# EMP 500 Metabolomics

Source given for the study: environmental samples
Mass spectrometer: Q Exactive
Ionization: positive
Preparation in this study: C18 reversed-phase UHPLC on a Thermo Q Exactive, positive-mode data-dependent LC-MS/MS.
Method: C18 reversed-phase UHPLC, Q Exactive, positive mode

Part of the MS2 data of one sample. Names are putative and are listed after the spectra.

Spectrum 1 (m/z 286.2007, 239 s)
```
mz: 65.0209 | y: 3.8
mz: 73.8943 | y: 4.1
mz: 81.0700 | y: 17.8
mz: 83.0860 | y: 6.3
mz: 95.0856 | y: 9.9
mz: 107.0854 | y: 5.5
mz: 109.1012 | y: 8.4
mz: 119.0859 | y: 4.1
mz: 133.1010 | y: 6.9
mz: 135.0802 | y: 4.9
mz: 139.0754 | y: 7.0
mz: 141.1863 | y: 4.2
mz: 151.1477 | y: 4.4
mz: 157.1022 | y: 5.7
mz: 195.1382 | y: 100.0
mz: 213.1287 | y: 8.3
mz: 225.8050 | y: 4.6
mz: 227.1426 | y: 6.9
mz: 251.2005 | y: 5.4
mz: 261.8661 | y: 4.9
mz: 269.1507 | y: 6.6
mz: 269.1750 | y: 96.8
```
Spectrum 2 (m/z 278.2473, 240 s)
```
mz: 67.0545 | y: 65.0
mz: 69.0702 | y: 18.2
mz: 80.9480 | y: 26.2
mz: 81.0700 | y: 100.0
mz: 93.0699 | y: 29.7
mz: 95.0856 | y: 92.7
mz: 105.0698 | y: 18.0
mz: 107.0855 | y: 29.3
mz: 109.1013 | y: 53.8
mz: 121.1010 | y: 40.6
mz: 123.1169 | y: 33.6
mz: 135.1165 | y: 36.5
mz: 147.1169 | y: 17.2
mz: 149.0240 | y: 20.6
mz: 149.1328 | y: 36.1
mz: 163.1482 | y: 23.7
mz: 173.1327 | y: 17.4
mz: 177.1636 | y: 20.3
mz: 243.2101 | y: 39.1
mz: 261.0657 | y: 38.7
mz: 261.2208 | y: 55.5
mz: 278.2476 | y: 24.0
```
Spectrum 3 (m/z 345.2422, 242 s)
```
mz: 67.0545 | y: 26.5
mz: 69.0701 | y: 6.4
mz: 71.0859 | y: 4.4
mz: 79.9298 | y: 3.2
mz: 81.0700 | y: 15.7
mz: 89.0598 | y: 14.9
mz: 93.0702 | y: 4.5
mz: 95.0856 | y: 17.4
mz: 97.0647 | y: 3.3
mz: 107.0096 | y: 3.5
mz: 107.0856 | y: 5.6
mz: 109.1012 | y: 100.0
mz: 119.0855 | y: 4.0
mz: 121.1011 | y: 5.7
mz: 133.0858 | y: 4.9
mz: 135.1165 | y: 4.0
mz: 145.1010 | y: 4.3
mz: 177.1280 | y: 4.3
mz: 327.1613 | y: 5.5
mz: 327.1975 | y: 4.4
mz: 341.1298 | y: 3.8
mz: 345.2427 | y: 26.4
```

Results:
1 (286.2007): Ion formula C15H28NO4+; adduct and structure open. (p = 1.00)
2 (278.2473): Ion formula C18H32NO+; adduct and structure open. (p = 0.96)
3 (345.2422): Ion formula C22H33O3+; adduct and structure open.
